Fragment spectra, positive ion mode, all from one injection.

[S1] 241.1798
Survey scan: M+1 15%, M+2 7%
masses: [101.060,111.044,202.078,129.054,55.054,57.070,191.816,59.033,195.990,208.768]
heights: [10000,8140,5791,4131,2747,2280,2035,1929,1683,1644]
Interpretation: Ion formula C14H25O3+; adduct and structure open. tR 1098 s. CE 25.
Peak assignments: m/z 55.054 C4H7+; m/z 57.070 C4H9+; m/z 101.060 C5H9O2+; m/z 111.044 C6H7O2+; m/z 129.054 C6H9O3+

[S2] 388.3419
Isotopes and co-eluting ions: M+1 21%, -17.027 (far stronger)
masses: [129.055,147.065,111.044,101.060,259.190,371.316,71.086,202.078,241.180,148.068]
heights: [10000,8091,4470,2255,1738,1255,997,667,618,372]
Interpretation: Di(2-ethylhexyl) adipate, CCCCC(CC)COC(=O)CCCCC(=O)OCC(CC)CCCC or a close isomer (C22H42O4, [M+NH4]+). Likely class: Fatty Acyls. tR 1103 s. CE 25.
Peak assignments: m/z 71.086 C5H11+; m/z 101.060 C5H9O2+; m/z 111.044 C6H7O2+; m/z 129.055 C6H9O3+; m/z 147.065 C6H11O4+; m/z 259.190 C14H27O4+; m/z 371.316 C22H43O4+ (NH3 lost)
Structure candidates for C22H42O4 [M+NH4]+, most likely first: Di(2-ethylhexyl) adipate, CCCCC(CC)COC(=O)CCCCC(=O)OCC(CC)CCCC: 0.46; something else: 0.54

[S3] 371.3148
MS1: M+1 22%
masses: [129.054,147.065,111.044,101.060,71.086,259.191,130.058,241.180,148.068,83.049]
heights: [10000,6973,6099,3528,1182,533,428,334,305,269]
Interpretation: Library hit: Di(2-ethylhexyl) adipate; C22H42O4; [M+H]+; C(OC(=O)CCCCC(=O)OCC(CC)CCCC)C(CC)CCCC. tR 1105 s. CE 25.
Peak assignments: m/z 71.086 C5H11+; m/z 83.049 C5H7O+; m/z 101.060 C5H9O2+; m/z 111.044 C6H7O2+; m/z 129.054 C6H9O3+; m/z 147.065 C6H11O4+; m/z 241.180 C14H25O3+; m/z 259.191 C14H27O4+

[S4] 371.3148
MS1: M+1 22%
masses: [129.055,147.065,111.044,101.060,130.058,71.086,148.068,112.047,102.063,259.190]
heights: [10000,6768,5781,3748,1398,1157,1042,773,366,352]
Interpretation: Putatively Di(2-ethylhexyl) adipate (C22H42O4, [M+H]+): C(C)C(CCCC)COC(=O)CCCCC(=O)OCC(CC)CCCC. tR 1105 s. CE 25.
Peak assignments: m/z 71.086 C5H11+; m/z 101.060 C5H9O2+; m/z 111.044 C6H7O2+; m/z 129.055 C6H9O3+; m/z 147.065 C6H11O4+; m/z 259.190 C14H27O4+

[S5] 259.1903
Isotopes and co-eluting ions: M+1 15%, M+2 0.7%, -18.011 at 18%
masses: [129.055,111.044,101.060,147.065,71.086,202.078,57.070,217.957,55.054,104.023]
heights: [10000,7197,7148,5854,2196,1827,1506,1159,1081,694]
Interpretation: Ion formula C14H27O4+; adduct and structure open. Likely class: Fatty Acyls. tR 1105 s. CE 25.
Peak assignments: m/z 55.054 C4H7+; m/z 57.070 C4H9+; m/z 71.086 C5H11+; m/z 101.060 C5H9O2+; m/z 111.044 C6H7O2+; m/z 129.055 C6H9O3+; m/z 147.065 C6H11O4+

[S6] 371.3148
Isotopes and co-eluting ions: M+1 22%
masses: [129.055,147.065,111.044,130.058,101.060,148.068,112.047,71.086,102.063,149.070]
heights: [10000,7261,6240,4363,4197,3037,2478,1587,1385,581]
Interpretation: Formula C22H42O4, ion [M+H]+. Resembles Di(2-ethylhexyl) adipate (CCCCC(CC)COC(=O)CCCCC(=O)OCC(CC)CCCC) but not peak for peak; possibly an isomer. tR 1106 s. CE 25.
Peak assignments: m/z 71.086 C5H11+; m/z 101.060 C5H9O2+; m/z 111.044 C6H7O2+; m/z 129.055 C6H9O3+; m/z 147.065 C6H11O4+

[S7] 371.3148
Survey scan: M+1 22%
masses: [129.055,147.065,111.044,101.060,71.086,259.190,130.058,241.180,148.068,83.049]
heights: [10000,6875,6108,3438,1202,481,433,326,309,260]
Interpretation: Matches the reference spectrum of Di(2-ethylhexyl) adipate. Formula C22H42O4, ion [M+H]+, structure CCCCC(CC)COC(=O)CCCCC(=O)OCC(CC)CCCC. tR 1113 s. CE 25.
Peak assignments: m/z 71.086 C5H11+; m/z 83.049 C5H7O+; m/z 101.060 C5H9O2+; m/z 111.044 C6H7O2+; m/z 129.055 C6H9O3+; m/z 147.065 C6H11O4+; m/z 241.180 C14H25O3+; m/z 259.190 C14H27O4+

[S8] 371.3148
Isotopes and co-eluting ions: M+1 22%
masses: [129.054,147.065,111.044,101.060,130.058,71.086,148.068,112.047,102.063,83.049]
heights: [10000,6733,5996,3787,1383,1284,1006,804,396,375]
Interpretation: C22H42O4, seen as [M+H]+. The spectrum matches Di(2-ethylhexyl) adipate, CCCCC(CC)COC(=O)CCCCC(=O)OCC(CC)CCCC (MSI level 2). tR 1113 s. CE 25.
Peak assignments: m/z 71.086 C5H11+; m/z 83.049 C5H7O+; m/z 101.060 C5H9O2+; m/z 111.044 C6H7O2+; m/z 129.054 C6H9O3+; m/z 147.065 C6H11O4+

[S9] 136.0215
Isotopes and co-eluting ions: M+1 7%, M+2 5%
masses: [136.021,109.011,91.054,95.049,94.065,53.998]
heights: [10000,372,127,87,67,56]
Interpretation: Ion formula C7H6NS+; adduct and structure open. Likely class: Benzothiazoles. tR 1115 s. CE 25.
Peak assignments: m/z 109.011 C6H5S+ (HCN lost); m/z 136.021 precursor

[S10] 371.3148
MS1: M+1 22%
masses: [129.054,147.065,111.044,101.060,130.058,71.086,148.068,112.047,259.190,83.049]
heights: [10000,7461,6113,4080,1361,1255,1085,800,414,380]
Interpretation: [M+H]+, C22H42O4, CCCCC(CC)COC(=O)CCCCC(=O)OCC(CC)CCCC, Di(2-ethylhexyl) adipate [level 2]. Belongs to Fatty Acyls. tR 1122 s. CE 25.
Peak assignments: m/z 71.086 C5H11+; m/z 83.049 C5H7O+; m/z 101.060 C5H9O2+; m/z 111.044 C6H7O2+; m/z 129.054 C6H9O3+; m/z 147.065 C6H11O4+; m/z 259.190 C14H27O4+

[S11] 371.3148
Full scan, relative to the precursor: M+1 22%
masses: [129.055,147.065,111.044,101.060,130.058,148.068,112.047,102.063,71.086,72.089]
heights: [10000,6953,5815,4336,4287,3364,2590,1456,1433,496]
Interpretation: Formula C22H42O4, ion [M+H]+. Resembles Di(2-ethylhexyl) adipate (CCCCC(CC)COC(=O)CCCCC(=O)OCC(CC)CCCC) but not peak for peak; possibly an isomer. Class: Lipids and lipid-like molecules / Fatty Acyls. tR 1124 s. CE 25.
Peak assignments: m/z 71.086 C5H11+; m/z 101.060 C5H9O2+; m/z 111.044 C6H7O2+; m/z 129.055 C6H9O3+; m/z 147.065 C6H11O4+

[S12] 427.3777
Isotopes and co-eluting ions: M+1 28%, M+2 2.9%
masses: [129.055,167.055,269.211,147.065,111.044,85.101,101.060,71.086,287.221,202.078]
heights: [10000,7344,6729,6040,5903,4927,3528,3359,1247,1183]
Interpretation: C26H51O4+; most likely C26H50O4 as [M+H]+. No structure assigned. Likely class: Fatty Acyls. tR 1124 s. CE 25.
Peak assignments: m/z 71.086 C5H11+; m/z 85.101 C6H13+; m/z 101.060 C5H9O2+; m/z 111.044 C6H7O2+; m/z 129.055 C6H9O3+; m/z 147.065 C6H11O4+; m/z 269.211 C16H29O3+; m/z 287.221 C16H31O4+
Structure candidates for C26H50O4 [M+H]+, most likely first: bis(8-methylnonyl) hexanedioate, CC(C)CCCCCCCOC(=O)CCCCC(=O)OCCCCCCCC(C)C: 0.21; didecyl hexanedioate, CCCCCCCCCCOC(=O)CCCCC(=O)OCCCCCCCCCC: 0.05; CC(C)CCCC(C)CCOC(=O)CCCCC(=O)OCCC(C)CCCC(C)C (in silico): 0.04; bis(5-methyl-2-propan-2-ylhexyl) hexanedioate, CC(C)CCC(COC(=O)CCCCC(=O)OCC(CCC(C)C)C(C)C)C(C)C: 0.04; bis(2-ethyloctyl) hexanedioate, CCCCCCC(CC)COC(=O)CCCCC(=O)OCC(CC)CCCCCC: 0.04; something else: 0.62

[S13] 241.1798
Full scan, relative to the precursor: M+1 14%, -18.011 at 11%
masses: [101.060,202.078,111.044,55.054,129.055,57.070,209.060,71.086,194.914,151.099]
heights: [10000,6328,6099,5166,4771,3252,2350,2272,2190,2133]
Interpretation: Ion formula C14H25O3+; adduct and structure open. tR 1131 s. CE 25.
Peak assignments: m/z 55.054 C4H7+; m/z 57.070 C4H9+; m/z 71.086 C5H11+; m/z 101.060 C5H9O2+; m/z 111.044 C6H7O2+; m/z 129.055 C6H9O3+

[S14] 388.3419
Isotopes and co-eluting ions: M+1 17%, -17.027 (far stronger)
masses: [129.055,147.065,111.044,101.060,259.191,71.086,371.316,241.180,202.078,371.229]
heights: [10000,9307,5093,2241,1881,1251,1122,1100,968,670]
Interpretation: Di(2-ethylhexyl) adipate, CCCCC(CC)COC(=O)CCCCC(=O)OCC(CC)CCCC or a close isomer (C22H42O4, [M+NH4]+). tR 1132 s. CE 25.
Peak assignments: m/z 71.086 C5H11+; m/z 101.060 C5H9O2+; m/z 111.044 C6H7O2+; m/z 129.055 C6H9O3+; m/z 147.065 C6H11O4+; m/z 259.191 C14H27O4+; m/z 371.316 C22H43O4+ (NH3 lost)
Structure candidates for C22H42O4 [M+NH4]+, most likely first: Di(2-ethylhexyl) adipate, CCCCC(CC)COC(=O)CCCCC(=O)OCC(CC)CCCC: 0.45; something else: 0.55

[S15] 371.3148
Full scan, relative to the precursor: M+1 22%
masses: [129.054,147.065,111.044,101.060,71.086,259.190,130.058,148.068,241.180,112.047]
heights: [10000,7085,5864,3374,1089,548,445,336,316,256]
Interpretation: [M+H]+, C22H42O4, CCCCC(CC)COC(=O)CCCCC(=O)OCC(CC)CCCC, Di(2-ethylhexyl) adipate [level 2]. Class: Lipids and lipid-like molecules / Fatty Acyls. tR 1132 s. CE 25.
Peak assignments: m/z 71.086 C5H11+; m/z 101.060 C5H9O2+; m/z 111.044 C6H7O2+; m/z 129.054 C6H9O3+; m/z 147.065 C6H11O4+; m/z 241.180 C14H25O3+; m/z 259.190 C14H27O4+

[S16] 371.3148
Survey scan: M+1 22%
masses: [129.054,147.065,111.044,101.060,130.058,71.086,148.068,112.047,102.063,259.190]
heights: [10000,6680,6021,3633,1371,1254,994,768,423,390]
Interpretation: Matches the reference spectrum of Di(2-ethylhexyl) adipate. Formula C22H42O4, ion [M+H]+, structure CCCCC(CC)COC(=O)CCCCC(=O)OCC(CC)CCCC. Belongs to Lipids and lipid-like molecules / Fatty Acyls. tR 1132 s. CE 25.
Peak assignments: m/z 71.086 C5H11+; m/z 101.060 C5H9O2+; m/z 111.044 C6H7O2+; m/z 129.054 C6H9O3+; m/z 147.065 C6H11O4+; m/z 259.190 C14H27O4+

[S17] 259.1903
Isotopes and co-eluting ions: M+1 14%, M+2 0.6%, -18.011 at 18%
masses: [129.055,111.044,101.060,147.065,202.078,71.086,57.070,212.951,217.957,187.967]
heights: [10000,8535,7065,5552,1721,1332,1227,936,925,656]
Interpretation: Ion formula C14H27O4+; adduct and structure open. Likely class: Fatty Acyls. tR 1133 s. CE 25.
Peak assignments: m/z 57.070 C4H9+; m/z 71.086 C5H11+; m/z 101.060 C5H9O2+; m/z 111.044 C6H7O2+; m/z 129.055 C6H9O3+; m/z 147.065 C6H11O4+

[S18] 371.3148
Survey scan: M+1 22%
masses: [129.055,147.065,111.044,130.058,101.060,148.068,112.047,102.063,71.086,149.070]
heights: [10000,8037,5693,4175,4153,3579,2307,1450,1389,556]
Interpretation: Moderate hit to Di(2-ethylhexyl) adipate, CCCCC(CC)COC(=O)CCCCC(=O)OCC(CC)CCCC; C22H42O4 as [M+H]+. The formula is firmer than the structure. tR 1134 s. CE 25.
Peak assignments: m/z 71.086 C5H11+; m/z 101.060 C5H9O2+; m/z 111.044 C6H7O2+; m/z 129.055 C6H9O3+; m/z 147.065 C6H11O4+

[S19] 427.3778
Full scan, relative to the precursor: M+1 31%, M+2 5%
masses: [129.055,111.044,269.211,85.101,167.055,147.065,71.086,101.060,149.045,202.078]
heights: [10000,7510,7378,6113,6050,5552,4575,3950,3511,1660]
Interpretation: C26H51O4+; most likely C26H50O4 as [M+H]+. No structure assigned. Likely class: Fatty Acyls. tR 1134 s. CE 25.
Peak assignments: m/z 71.086 C5H11+; m/z 85.101 C6H13+; m/z 101.060 C5H9O2+; m/z 111.044 C6H7O2+; m/z 129.055 C6H9O3+; m/z 147.065 C6H11O4+; m/z 269.211 C16H29O3+
Structure candidates for C26H50O4 [M+H]+, most likely first: bis(8-methylnonyl) hexanedioate, CC(C)CCCCCCCOC(=O)CCCCC(=O)OCCCCCCCC(C)C: 0.21; didecyl hexanedioate, CCCCCCCCCCOC(=O)CCCCC(=O)OCCCCCCCCCC: 0.05; CC(C)CCCC(C)CCOC(=O)CCCCC(=O)OCCC(C)CCCC(C)C (in silico): 0.04; bis(5-methyl-2-propan-2-ylhexyl) hexanedioate, CC(C)CCC(COC(=O)CCCCC(=O)OCC(CCC(C)C)C(C)C)C(C)C: 0.04; bis(2-ethyloctyl) hexanedioate, CCCCCCC(CC)COC(=O)CCCCC(=O)OCC(CC)CCCCCC: 0.04; something else: 0.62

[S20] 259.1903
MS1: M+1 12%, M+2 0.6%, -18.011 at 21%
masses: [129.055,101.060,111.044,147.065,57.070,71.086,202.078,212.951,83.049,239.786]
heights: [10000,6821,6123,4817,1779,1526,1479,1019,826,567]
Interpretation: Ion formula C14H27O4+; adduct and structure open. Likely class: Fatty Acyls. tR 1142 s. CE 25.
Peak assignments: m/z 57.070 C4H9+; m/z 71.086 C5H11+; m/z 83.049 C5H7O+; m/z 101.060 C5H9O2+; m/z 111.044 C6H7O2+; m/z 129.055 C6H9O3+; m/z 147.065 C6H11O4+

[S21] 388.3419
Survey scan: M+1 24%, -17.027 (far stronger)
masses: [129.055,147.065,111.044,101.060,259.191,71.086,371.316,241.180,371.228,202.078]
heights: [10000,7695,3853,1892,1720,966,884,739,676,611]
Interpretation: Di(2-ethylhexyl) adipate, CCCCC(CC)COC(=O)CCCCC(=O)OCC(CC)CCCC or a close isomer (C22H42O4, [M+NH4]+). Likely class: Fatty Acyls. tR 1144 s. CE 25.
Peak assignments: m/z 71.086 C5H11+; m/z 101.060 C5H9O2+; m/z 111.044 C6H7O2+; m/z 129.055 C6H9O3+; m/z 147.065 C6H11O4+; m/z 259.191 C14H27O4+; m/z 371.316 C22H43O4+ (NH3 lost)
Structure candidates for C22H42O4 [M+NH4]+, most likely first: Di(2-ethylhexyl) adipate, CCCCC(CC)COC(=O)CCCCC(=O)OCC(CC)CCCC: 0.45; something else: 0.55

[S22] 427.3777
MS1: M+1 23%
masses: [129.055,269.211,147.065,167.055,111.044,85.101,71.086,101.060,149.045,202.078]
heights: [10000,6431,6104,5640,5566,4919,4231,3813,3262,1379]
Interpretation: C26H51O4+; most likely C26H50O4 as [M+H]+. No structure assigned. Likely class: Fatty Acyls. tR 1152 s. CE 25.
Peak assignments: m/z 71.086 C5H11+; m/z 85.101 C6H13+; m/z 101.060 C5H9O2+; m/z 111.044 C6H7O2+; m/z 129.055 C6H9O3+; m/z 147.065 C6H11O4+; m/z 269.211 C16H29O3+
Structure candidates for C26H50O4 [M+H]+, most likely first: bis(8-methylnonyl) hexanedioate, CC(C)CCCCCCCOC(=O)CCCCC(=O)OCCCCCCCC(C)C: 0.21; didecyl hexanedioate, CCCCCCCCCCOC(=O)CCCCC(=O)OCCCCCCCCCC: 0.05; CC(C)CCCC(C)CCOC(=O)CCCCC(=O)OCCC(C)CCCC(C)C (in silico): 0.04; bis(5-methyl-2-propan-2-ylhexyl) hexanedioate, CC(C)CCC(COC(=O)CCCCC(=O)OCC(CCC(C)C)C(C)C)C(C)C: 0.04; bis(2-ethyloctyl) hexanedioate, CCCCCCC(CC)COC(=O)CCCCC(=O)OCC(CC)CCCCCC: 0.04; something else: 0.62

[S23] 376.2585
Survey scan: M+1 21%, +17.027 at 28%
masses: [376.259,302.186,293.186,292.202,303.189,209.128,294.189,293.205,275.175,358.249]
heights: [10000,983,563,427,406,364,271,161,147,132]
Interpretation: C21H34N3O3+; most likely C21H33N3O3 as [M+H]+. No structure assigned. tR 1157 s. CE 25.
Peak assignments: m/z 209.128 C11H17N2O2+; m/z 275.175 C16H23N2O2+; m/z 292.202 C16H26N3O2+ (C5H8O lost); m/z 293.186 C16H25N2O3+ (C5H9N lost); m/z 302.186 C17H24N3O2+ (C4H10O lost); m/z 358.249 C21H32N3O2+ (H2O lost); m/z 376.259 precursor
Structure candidates for C21H33N3O3 [M+H]+, most likely first: CC(C)(C)C(=O)Nc1cc(NC(=O)C(C)(C)C)cc(NC(=O)C(C)(C)C)c1: 0.58; something else: 0.42

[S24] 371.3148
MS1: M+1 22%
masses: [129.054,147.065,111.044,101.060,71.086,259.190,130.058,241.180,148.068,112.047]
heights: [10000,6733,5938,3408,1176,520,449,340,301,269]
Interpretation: Level 2: Di(2-ethylhexyl) adipate | C22H42O4 | [M+H]+ | CCCCC(CC)COC(=O)CCCCC(=O)OCC(CC)CCCC. Belongs to Lipids and lipid-like molecules > Fatty Acyls. tR 1164 s. CE 25.
Peak assignments: m/z 71.086 C5H11+; m/z 101.060 C5H9O2+; m/z 111.044 C6H7O2+; m/z 129.054 C6H9O3+; m/z 147.065 C6H11O4+; m/z 241.180 C14H25O3+; m/z 259.190 C14H27O4+

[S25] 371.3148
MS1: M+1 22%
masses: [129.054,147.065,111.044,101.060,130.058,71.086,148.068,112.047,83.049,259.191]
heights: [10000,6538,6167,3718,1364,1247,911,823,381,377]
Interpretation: [M+H]+, C22H42O4, CCCCC(CC)COC(=O)CCCCC(=O)OCC(CC)CCCC, Di(2-ethylhexyl) adipate [level 2]. Compound class: Lipids and lipid-like molecules / Fatty Acyls. tR 1164 s. CE 25.
Peak assignments: m/z 71.086 C5H11+; m/z 83.049 C5H7O+; m/z 101.060 C5H9O2+; m/z 111.044 C6H7O2+; m/z 129.054 C6H9O3+; m/z 147.065 C6H11O4+; m/z 259.191 C14H27O4+

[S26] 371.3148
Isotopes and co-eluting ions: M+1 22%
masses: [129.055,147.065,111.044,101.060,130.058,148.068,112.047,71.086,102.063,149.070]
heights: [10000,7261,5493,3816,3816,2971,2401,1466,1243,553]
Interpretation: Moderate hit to Di(2-ethylhexyl) adipate, CCCCC(CC)COC(=O)CCCCC(=O)OCC(CC)CCCC; C22H42O4 as [M+H]+. The formula is firmer than the structure. Belongs to Lipids and lipid-like molecules > Fatty Acyls. tR 1165 s. CE 25.
Peak assignments: m/z 71.086 C5H11+; m/z 101.060 C5H9O2+; m/z 111.044 C6H7O2+; m/z 129.055 C6H9O3+; m/z 147.065 C6H11O4+

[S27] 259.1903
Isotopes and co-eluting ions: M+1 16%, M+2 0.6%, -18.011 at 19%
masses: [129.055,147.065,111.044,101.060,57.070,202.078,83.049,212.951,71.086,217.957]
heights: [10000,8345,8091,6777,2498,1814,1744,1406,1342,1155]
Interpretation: Ion formula C14H27O4+; adduct and structure open. Likely class: Fatty Acyls. tR 1165 s. CE 25.
Peak assignments: m/z 57.070 C4H9+; m/z 71.086 C5H11+; m/z 83.049 C5H7O+; m/z 101.060 C5H9O2+; m/z 111.044 C6H7O2+; m/z 129.055 C6H9O3+; m/z 147.065 C6H11O4+

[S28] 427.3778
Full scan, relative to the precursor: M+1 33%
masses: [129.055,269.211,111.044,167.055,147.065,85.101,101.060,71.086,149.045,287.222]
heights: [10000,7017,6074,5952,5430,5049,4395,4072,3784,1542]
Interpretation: C26H51O4+; most likely C26H50O4 as [M+H]+. No structure assigned. Likely class: Fatty Acyls. tR 1166 s. CE 25.
Peak assignments: m/z 71.086 C5H11+; m/z 85.101 C6H13+; m/z 101.060 C5H9O2+; m/z 111.044 C6H7O2+; m/z 129.055 C6H9O3+; m/z 147.065 C6H11O4+; m/z 269.211 C16H29O3+; m/z 287.222 C16H31O4+
Structure candidates for C26H50O4 [M+H]+, most likely first: bis(8-methylnonyl) hexanedioate, CC(C)CCCCCCCOC(=O)CCCCC(=O)OCCCCCCCC(C)C: 0.21; didecyl hexanedioate, CCCCCCCCCCOC(=O)CCCCC(=O)OCCCCCCCCCC: 0.05; CC(C)CCCC(C)CCOC(=O)CCCCC(=O)OCCC(C)CCCC(C)C (in silico): 0.04; bis(5-methyl-2-propan-2-ylhexyl) hexanedioate, CC(C)CCC(COC(=O)CCCCC(=O)OCC(CCC(C)C)C(C)C)C(C)C: 0.04; bis(2-ethyloctyl) hexanedioate, CCCCCCC(CC)COC(=O)CCCCC(=O)OCC(CC)CCCCCC: 0.04; something else: 0.62

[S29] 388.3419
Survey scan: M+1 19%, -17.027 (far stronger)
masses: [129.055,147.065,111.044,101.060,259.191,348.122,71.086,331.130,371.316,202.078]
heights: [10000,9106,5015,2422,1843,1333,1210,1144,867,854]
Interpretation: Di(2-ethylhexyl) adipate, CCCCC(CC)COC(=O)CCCCC(=O)OCC(CC)CCCC or a close isomer (C22H42O4, [M+NH4]+). Likely class: Fatty Acyls. tR 1169 s. CE 25.
Peak assignments: m/z 71.086 C5H11+; m/z 101.060 C5H9O2+; m/z 111.044 C6H7O2+; m/z 129.055 C6H9O3+; m/z 147.065 C6H11O4+; m/z 259.191 C14H27O4+; m/z 371.316 C22H43O4+ (NH3 lost)
Structure candidates for C22H42O4 [M+NH4]+, most likely first: Di(2-ethylhexyl) adipate, CCCCC(CC)COC(=O)CCCCC(=O)OCC(CC)CCCC: 0.45; something else: 0.55

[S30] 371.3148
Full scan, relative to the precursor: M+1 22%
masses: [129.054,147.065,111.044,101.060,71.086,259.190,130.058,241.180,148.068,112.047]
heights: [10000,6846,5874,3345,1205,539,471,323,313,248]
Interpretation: [M+H]+ of Di(2-ethylhexyl) adipate (C22H42O4); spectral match. CCCCC(CC)COC(=O)CCCCC(=O)OCC(CC)CCCC. tR 1173 s. CE 25.
Peak assignments: m/z 71.086 C5H11+; m/z 101.060 C5H9O2+; m/z 111.044 C6H7O2+; m/z 129.054 C6H9O3+; m/z 147.065 C6H11O4+; m/z 241.180 C14H25O3+; m/z 259.190 C14H27O4+

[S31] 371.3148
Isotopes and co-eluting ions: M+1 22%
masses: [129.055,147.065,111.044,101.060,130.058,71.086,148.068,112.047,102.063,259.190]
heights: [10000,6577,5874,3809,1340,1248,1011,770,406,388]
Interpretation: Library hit: Di(2-ethylhexyl) adipate; C22H42O4; [M+H]+; C(CC)(CCCC)COC(=O)CCCCC(=O)OCC(CC)CCCC. Compound class: Lipids and lipid-like molecules / Fatty Acyls. tR 1173 s. CE 25.
Peak assignments: m/z 71.086 C5H11+; m/z 101.060 C5H9O2+; m/z 111.044 C6H7O2+; m/z 129.055 C6H9O3+; m/z 147.065 C6H11O4+; m/z 259.190 C14H27O4+

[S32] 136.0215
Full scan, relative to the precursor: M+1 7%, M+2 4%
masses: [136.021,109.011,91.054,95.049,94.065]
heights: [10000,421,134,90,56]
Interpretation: Ion formula C7H6NS+; adduct and structure open. Likely class: Benzothiazoles. tR 1174 s. CE 25.
Peak assignments: m/z 109.011 C6H5S+ (HCN lost); m/z 136.021 precursor

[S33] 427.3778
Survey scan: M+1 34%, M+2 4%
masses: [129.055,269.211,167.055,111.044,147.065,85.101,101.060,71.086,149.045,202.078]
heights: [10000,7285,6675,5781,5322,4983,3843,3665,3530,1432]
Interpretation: C26H51O4+; most likely C26H50O4 as [M+H]+. No structure assigned. Likely class: Fatty Acyls. tR 1174 s. CE 25.
Peak assignments: m/z 71.086 C5H11+; m/z 85.101 C6H13+; m/z 101.060 C5H9O2+; m/z 111.044 C6H7O2+; m/z 129.055 C6H9O3+; m/z 147.065 C6H11O4+; m/z 269.211 C16H29O3+
Structure candidates for C26H50O4 [M+H]+, most likely first: bis(8-methylnonyl) hexanedioate, CC(C)CCCCCCCOC(=O)CCCCC(=O)OCCCCCCCC(C)C: 0.21; didecyl hexanedioate, CCCCCCCCCCOC(=O)CCCCC(=O)OCCCCCCCCCC: 0.05; CC(C)CCCC(C)CCOC(=O)CCCCC(=O)OCCC(C)CCCC(C)C (in silico): 0.04; bis(5-methyl-2-propan-2-ylhexyl) hexanedioate, CC(C)CCC(COC(=O)CCCCC(=O)OCC(CCC(C)C)C(C)C)C(C)C: 0.04; bis(2-ethyloctyl) hexanedioate, CCCCCCC(CC)COC(=O)CCCCC(=O)OCC(CC)CCCCCC: 0.04; something else: 0.62

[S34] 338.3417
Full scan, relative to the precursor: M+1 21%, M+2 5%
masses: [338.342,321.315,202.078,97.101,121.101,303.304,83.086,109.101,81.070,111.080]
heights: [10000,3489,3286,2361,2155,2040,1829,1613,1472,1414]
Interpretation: Ion formula C22H44NO+; adduct and structure open. tR 1181 s. CE 25.
Peak assignments: m/z 81.070 C6H9+; m/z 83.086 C6H11+; m/z 97.101 C7H13+; m/z 109.101 C8H13+; m/z 111.080 C7H11O+; m/z 121.101 C9H13+; m/z 303.304 C22H39+ (H2O + NH3 lost); m/z 321.315 C22H41O+ (NH3 lost); m/z 338.342 precursor

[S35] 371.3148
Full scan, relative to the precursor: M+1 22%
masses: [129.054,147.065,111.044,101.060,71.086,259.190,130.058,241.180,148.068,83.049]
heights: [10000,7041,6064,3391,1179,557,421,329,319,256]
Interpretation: [M+H]+, C22H42O4, CCCCC(CC)COC(=O)CCCCC(=O)OCC(CC)CCCC, Di(2-ethylhexyl) adipate [level 2]. Compound class: Lipids and lipid-like molecules / Fatty Acyls. tR 1182 s. CE 25.
Peak assignments: m/z 71.086 C5H11+; m/z 83.049 C5H7O+; m/z 101.060 C5H9O2+; m/z 111.044 C6H7O2+; m/z 129.054 C6H9O3+; m/z 147.065 C6H11O4+; m/z 241.180 C14H25O3+; m/z 259.190 C14H27O4+

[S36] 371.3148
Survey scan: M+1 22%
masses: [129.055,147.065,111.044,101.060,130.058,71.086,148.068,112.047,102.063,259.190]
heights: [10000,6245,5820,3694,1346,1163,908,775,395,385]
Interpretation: [M+H]+ of Di(2-ethylhexyl) adipate (C22H42O4); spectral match. CCCCC(CC)COC(=O)CCCCC(=O)OCC(CC)CCCC. tR 1182 s. CE 25.
Peak assignments: m/z 71.086 C5H11+; m/z 101.060 C5H9O2+; m/z 111.044 C6H7O2+; m/z 129.055 C6H9O3+; m/z 147.065 C6H11O4+; m/z 259.190 C14H27O4+

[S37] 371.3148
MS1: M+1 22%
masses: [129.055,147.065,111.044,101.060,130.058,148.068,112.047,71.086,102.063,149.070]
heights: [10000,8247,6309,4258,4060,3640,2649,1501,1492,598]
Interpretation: [M+H]+ of C22H42O4. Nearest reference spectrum Di(2-ethylhexyl) adipate, CCCCC(CC)COC(=O)CCCCC(=O)OCC(CC)CCCC; the fit is partial, so an isomer is as likely. tR 1183 s. CE 25.
Peak assignments: m/z 71.086 C5H11+; m/z 101.060 C5H9O2+; m/z 111.044 C6H7O2+; m/z 129.055 C6H9O3+; m/z 147.065 C6H11O4+

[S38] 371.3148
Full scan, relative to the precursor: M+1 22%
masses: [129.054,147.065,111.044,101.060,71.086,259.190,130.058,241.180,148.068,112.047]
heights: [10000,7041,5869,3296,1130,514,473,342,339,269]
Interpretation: Level 2: Di(2-ethylhexyl) adipate | C22H42O4 | [M+H]+ | CCCCC(CC)COC(=O)CCCCC(=O)OCC(CC)CCCC. Belongs to Lipids and lipid-like molecules > Fatty Acyls. tR 1190 s. CE 25.
Peak assignments: m/z 71.086 C5H11+; m/z 101.060 C5H9O2+; m/z 111.044 C6H7O2+; m/z 129.054 C6H9O3+; m/z 147.065 C6H11O4+; m/z 241.180 C14H25O3+; m/z 259.190 C14H27O4+

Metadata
Organism: Homo sapiens
MS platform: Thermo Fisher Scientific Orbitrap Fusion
Study design: The study asks whether maternal vitamin D status relates to neuroactive metabolites in breast milk and in the stool of breastfed infants. Three mother-infant dyads with sufficient and three with deficient maternal serum vitamin D were compared by untargeted LC-MS/MS of milk and stool.
Sample metadata: clinical group: maternal vitamin D deficient (25-D <20 ng/mL); material: breast milk; extract: methanol; vitamin d status: Low; chromatography: Reversed phase; Phenomenex Luna C18 (100 mm x 1 mm, 3-micron, 100 angstrom Pore)
Project: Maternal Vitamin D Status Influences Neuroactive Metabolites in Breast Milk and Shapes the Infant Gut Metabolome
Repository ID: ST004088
